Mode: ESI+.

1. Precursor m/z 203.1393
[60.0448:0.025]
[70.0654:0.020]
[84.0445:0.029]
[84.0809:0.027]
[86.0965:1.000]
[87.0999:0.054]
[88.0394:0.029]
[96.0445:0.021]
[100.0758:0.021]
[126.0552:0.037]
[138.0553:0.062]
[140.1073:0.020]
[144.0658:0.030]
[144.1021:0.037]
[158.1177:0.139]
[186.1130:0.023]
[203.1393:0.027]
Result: Peaks explained: 158.1177 C8H16NO2+, 86.0965 C5H12N+. Composition C9H19N2O3+; not identified further. Estimated probability 1.00. Elutes at 0.4 min.

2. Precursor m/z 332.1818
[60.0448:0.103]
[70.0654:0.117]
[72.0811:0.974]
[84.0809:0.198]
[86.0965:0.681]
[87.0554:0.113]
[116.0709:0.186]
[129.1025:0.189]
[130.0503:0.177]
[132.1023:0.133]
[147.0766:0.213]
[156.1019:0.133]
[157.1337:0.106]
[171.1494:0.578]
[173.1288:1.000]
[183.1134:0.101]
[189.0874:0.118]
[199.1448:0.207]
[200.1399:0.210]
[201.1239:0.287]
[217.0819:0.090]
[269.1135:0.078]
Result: Ion C14H26N3O6+, likely [M+H]+ of C14H25N3O6; structure open. Estimated probability 0.96. Elutes at 0.4 min.
Chance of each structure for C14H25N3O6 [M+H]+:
- Val-Val-Asp, CC(C)C(N)C(=O)NC(C(=O)NC(CC(=O)O)C(=O)O)C(C)C 16%
- not listed 84%

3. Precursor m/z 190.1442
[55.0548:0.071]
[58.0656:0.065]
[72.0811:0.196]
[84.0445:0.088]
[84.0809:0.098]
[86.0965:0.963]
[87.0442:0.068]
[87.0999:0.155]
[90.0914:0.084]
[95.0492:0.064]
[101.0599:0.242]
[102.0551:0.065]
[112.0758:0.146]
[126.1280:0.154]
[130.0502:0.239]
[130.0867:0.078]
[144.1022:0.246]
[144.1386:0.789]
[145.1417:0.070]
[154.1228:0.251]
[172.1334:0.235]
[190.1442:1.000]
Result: Fragments: 154.1228 C9H16NO+, 144.1386 C8H18NO+, 144.1022 C7H14NO2+, 86.0965 C5H12N+. Ion C9H20NO3+, likely [M+H]+ of C9H19NO3; structure open. Estimated probability 0.90. Elutes at 0.4 min.

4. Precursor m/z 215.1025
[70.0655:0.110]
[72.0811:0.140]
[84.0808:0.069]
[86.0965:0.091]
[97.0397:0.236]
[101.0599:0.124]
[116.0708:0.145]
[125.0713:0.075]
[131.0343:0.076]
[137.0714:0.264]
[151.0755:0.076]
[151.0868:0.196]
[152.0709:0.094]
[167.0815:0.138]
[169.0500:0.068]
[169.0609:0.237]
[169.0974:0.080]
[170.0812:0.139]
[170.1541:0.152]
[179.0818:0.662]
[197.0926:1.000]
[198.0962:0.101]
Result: Ion C9H15N2O4+, likely [M+H]+ of C9H14N2O4; structure open. Estimated probability 0.91. Elutes at 0.7 min.
Chance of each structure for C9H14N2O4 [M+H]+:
- O=C(O)CCCC1OCC2NC(=O)NC21 (in silico) 9%
- O=C1NC(O)C=CN1C1CCC(CO)O1 4%
- O=C(O)CCC1(C2CC2)NC(O)NC1=O 3%
- not listed 84%

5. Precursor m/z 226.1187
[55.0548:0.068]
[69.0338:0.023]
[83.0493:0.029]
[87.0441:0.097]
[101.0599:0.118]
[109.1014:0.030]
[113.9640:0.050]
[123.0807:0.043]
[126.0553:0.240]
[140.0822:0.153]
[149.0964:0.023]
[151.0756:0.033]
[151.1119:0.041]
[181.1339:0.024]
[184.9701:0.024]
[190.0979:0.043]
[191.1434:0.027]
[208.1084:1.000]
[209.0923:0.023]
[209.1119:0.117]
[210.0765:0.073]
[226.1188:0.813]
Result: Ion C10H16N3O3+, likely [M+H]+ of C10H15N3O3; structure open. Estimated probability 0.93. Elutes at 1.1 min.

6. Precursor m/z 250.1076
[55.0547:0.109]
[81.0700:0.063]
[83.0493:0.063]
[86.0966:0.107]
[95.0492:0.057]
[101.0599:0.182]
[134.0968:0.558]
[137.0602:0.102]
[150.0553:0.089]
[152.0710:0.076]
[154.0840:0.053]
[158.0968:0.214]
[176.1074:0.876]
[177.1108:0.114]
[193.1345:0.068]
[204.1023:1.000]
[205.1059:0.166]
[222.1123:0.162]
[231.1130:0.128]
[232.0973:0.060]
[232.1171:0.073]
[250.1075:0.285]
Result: Composition C13H16NO4+; not identified further. Estimated probability 1.00. Elutes at 1.2 min.

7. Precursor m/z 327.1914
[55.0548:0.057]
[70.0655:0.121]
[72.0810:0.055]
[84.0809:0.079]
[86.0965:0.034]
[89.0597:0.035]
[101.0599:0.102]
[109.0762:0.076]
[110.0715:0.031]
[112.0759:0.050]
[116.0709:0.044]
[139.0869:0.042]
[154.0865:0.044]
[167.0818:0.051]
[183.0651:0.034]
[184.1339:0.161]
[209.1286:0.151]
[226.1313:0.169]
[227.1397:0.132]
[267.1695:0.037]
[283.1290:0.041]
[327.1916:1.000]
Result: Ion C16H27N2O5+, likely [M+H]+ of C16H26N2O5; structure open. Estimated probability 0.83. Elutes at 0.9 min.

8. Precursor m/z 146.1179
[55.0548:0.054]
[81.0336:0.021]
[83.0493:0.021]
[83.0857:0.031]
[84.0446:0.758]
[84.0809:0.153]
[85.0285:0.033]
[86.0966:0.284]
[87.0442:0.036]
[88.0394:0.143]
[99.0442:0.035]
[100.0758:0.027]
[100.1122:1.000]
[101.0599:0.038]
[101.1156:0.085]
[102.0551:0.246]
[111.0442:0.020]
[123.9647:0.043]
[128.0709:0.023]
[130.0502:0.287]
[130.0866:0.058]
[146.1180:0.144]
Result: Fragment formulas: 102.0551 C4H8NO2+, 100.1122 C6H14N+, 86.0966 C5H12N+, 84.0446 C4H6NO+. Level 3: related to the [M+H]+ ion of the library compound, CC(O)CNC(C)C(=O)O, with +CH2 -O (-1.9793 Da). That gives C7H15NO2 ([M+H]+). The link is tentative. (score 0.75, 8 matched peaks). Elutes at 0.8 min.

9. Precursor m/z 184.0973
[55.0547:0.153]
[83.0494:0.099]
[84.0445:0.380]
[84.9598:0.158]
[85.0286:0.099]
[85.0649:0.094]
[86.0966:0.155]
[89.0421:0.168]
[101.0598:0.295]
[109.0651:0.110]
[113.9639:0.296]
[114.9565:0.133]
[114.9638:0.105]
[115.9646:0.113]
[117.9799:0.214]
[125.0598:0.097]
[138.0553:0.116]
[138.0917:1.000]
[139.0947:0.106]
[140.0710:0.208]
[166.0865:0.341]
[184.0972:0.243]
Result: Assigned ions: 166.0865 C9H12NO2+, 140.0710 C7H10NO2+, 138.0917 C8H12NO+, 101.0598 C5H9O2+, 86.0966 C5H12N+, 84.0445 C4H6NO+. Composition C9H14NO3+; not identified further. Estimated probability 0.98. Elutes at 0.6 min.

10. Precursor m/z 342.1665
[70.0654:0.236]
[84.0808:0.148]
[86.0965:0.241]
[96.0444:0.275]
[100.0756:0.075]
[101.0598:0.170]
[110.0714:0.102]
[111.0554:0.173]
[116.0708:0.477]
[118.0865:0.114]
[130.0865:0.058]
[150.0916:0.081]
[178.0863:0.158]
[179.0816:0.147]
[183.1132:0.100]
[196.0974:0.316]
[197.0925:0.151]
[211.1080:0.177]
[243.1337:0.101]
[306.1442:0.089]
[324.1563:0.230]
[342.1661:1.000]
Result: Level 4: C15H23N3O6 | [M+H]+. Elutes at 0.7 min.

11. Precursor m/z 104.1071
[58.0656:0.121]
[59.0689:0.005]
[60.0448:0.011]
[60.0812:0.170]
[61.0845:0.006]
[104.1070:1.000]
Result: Fragment formulas: 60.0812 C3H10N+, 60.0448 C2H6NO+, 58.0656 C3H8N+. [M]+ of C5H14NO: Choline, C[N+](C)(C)CCO. Estimated probability 0.97. Elutes at 0.2 min.
Chance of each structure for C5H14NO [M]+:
- Choline, C[N+](C)(C)CCO 97%
- not listed 3%

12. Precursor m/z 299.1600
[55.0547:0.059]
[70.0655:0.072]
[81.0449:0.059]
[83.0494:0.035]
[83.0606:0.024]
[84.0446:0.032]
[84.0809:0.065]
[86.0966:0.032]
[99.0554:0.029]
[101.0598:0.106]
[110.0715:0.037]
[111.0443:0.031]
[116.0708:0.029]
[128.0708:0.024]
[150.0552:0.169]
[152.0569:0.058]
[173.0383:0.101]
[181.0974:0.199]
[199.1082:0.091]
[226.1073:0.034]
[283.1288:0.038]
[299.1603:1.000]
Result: Best ion formula, uncertain: C14H23N2O5+. Another ion of the same compound would help confirm this. Estimated probability 0.70. Elutes at 0.5 min.

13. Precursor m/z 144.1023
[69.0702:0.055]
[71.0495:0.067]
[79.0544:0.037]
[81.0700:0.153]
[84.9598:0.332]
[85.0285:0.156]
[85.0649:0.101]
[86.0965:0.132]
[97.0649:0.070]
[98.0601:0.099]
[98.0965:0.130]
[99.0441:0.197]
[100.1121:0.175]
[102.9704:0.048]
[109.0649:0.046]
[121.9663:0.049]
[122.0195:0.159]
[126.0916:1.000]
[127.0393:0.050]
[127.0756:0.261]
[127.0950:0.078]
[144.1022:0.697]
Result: Composition C7H14NO2+; not identified further. Estimated probability 0.97. Elutes at 0.6 min.

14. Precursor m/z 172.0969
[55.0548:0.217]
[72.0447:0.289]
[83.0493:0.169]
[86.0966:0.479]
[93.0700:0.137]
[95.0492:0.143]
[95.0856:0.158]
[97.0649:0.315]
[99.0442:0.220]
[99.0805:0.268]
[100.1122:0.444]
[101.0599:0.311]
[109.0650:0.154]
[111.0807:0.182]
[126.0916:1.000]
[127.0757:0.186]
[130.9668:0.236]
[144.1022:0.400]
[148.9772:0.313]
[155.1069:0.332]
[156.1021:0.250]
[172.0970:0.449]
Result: Fragment formulas: 144.1022 C7H14NO2+, 126.0916 C7H12NO+, 101.0599 C5H9O2+, 100.1122 C6H14N+, 97.0649 C6H9O+, 86.0966 C5H12N+. Composition C8H14NO3+; not identified further. Estimated probability 0.99. Elutes at 0.6 min.

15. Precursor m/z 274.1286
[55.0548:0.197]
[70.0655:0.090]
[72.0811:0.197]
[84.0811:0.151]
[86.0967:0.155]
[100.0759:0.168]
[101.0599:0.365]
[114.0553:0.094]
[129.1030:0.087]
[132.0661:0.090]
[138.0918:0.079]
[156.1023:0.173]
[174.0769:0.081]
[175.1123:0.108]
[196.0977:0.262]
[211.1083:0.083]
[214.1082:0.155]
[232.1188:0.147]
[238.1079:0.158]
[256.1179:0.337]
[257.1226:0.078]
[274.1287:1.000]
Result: Fragments: 256.1179 C12H18NO5+, 101.0599 C5H9O2+. Composition C12H20NO6+; not identified further. Estimated probability 0.99. Elutes at 1.1 min.

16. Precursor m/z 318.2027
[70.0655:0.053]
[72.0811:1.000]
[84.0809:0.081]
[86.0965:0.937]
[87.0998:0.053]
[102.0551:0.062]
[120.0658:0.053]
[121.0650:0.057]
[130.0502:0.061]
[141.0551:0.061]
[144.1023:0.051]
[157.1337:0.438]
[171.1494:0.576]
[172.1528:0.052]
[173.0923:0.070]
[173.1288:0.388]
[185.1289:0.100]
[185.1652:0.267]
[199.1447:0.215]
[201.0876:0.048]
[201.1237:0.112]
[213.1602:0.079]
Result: Ion C14H28N3O5+, likely [M+H]+ of C14H27N3O5; structure open. Class: Polypeptides. Estimated probability 0.99. Elutes at 0.5 min.

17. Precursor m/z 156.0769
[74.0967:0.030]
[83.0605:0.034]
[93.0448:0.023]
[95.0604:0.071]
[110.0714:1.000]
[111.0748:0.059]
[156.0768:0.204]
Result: [M+H]+ of C6H9N3O2: histidine, NC(Cc1c[nH]cn1)C(=O)O. Estimated probability 0.91. Elutes at 0.2 min.
Chance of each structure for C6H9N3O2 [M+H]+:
- histidine, NC(Cc1c[nH]cn1)C(=O)O 91%
- not listed 9%

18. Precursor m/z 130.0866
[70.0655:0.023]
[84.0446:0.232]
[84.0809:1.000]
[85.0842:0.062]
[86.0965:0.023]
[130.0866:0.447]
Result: Ion C6H12NO2+, likely [M+H]+ of C6H11NO2; structure open. Estimated probability 0.99. Elutes at 0.3 min.
Chance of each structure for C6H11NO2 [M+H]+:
- Pipecolic acid, O=C(O)C1CCCCN1 35%
- not listed 65%

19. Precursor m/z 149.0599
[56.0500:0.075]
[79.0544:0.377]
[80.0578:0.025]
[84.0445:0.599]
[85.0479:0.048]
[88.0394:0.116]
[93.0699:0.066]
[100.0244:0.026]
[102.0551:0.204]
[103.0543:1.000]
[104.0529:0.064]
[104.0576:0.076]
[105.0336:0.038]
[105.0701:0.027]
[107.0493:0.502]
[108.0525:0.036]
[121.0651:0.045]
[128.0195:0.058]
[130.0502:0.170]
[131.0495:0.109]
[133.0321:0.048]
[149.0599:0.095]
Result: Ion C9H9O2+, likely [M+H]+ of C9H8O2; structure open. Estimated probability 0.99. Elutes at 0.5 min.

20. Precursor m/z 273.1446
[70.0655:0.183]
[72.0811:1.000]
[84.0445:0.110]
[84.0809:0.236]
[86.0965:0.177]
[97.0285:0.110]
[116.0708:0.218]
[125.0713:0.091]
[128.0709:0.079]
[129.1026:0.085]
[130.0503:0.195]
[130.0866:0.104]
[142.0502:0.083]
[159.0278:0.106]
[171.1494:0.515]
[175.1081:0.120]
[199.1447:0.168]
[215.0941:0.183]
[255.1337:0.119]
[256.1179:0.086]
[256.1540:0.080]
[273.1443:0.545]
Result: Ion C12H21N2O5+, likely [M+H]+ of C12H20N2O5; structure open. Estimated probability 0.82. Elutes at 0.4 min.

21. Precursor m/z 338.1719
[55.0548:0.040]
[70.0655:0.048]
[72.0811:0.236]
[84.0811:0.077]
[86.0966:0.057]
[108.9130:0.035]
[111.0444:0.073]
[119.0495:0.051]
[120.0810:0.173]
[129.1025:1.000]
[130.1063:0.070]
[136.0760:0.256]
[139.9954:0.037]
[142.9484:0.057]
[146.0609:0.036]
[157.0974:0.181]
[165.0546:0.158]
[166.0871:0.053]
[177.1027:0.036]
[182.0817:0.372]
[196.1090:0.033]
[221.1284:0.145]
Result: Ion C16H24N3O5+, likely [M+H]+ of C16H23N3O5; structure open. Estimated probability 0.98. Elutes at 1.1 min.
Chance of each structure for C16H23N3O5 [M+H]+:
- Gly-Val-Tyr, CC(C)C(NC(=O)CN)C(=O)NC(Cc1ccc(O)cc1)C(=O)O 19%
- Val-Gly-Tyr, CC(C)C(N)C(=O)NCC(=O)NC(Cc1ccc(O)cc1)C(=O)O 4%
- not listed 77%

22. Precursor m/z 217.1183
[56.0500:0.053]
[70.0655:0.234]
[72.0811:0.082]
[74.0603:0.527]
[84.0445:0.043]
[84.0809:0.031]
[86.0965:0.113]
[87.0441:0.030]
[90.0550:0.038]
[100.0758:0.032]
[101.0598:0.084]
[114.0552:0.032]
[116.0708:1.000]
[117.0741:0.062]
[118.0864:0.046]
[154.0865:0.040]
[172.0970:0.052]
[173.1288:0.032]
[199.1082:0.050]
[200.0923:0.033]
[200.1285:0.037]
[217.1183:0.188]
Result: Ion C9H17N2O4+, likely [M+H]+ of C9H16N2O4; structure open. Estimated probability 0.98. Elutes at 0.3 min.
Chance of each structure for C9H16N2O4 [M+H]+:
- H-thr-pro-oh, CC(O)C(N)C(=O)N1CCCC1C(=O)O 46%
- not listed 54%

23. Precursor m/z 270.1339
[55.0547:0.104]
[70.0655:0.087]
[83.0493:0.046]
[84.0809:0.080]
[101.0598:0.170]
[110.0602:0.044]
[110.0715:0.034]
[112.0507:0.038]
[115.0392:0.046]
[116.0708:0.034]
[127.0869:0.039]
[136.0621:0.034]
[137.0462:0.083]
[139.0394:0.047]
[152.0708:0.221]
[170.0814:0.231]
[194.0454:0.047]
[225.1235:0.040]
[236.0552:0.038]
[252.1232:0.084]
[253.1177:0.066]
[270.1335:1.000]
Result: Composition C13H20NO5+; not identified further. Another ion of the same compound would help confirm this. Estimated probability 0.96. Elutes at 0.4 min.

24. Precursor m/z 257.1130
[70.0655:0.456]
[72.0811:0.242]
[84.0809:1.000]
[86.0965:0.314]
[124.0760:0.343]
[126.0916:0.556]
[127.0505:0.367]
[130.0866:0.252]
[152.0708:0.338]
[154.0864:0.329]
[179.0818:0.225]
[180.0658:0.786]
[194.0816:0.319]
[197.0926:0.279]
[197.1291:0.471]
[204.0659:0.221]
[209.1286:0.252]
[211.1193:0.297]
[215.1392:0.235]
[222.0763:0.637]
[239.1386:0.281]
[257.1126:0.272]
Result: Peaks explained: 222.0763 C11H12NO4+, 180.0658 C9H10NO3+, 84.0809 C5H10N+. Composition C11H17N2O5+; not identified further. Estimated probability 0.94. Elutes at 0.4 min.

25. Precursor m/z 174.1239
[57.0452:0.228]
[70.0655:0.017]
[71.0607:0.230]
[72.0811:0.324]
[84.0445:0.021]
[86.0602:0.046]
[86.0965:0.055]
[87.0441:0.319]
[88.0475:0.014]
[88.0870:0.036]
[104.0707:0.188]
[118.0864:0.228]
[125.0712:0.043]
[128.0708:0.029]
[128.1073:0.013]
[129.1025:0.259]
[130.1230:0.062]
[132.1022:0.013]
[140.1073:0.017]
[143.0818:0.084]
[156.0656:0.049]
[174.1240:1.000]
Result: Ion C7H16N3O2+, likely [M+H]+ of C7H15N3O2; structure open. Estimated probability 0.81. Elutes at 0.4 min.
Chance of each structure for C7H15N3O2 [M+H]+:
- CN=C(N)NC(C(=O)O)C(C)C (in silico) 5%
- CN=C(NC)NCCCC(=O)O (in silico) 4%
- NIO, CC(=N)NCCCC(N)C(=O)O 4%
- not listed 87%

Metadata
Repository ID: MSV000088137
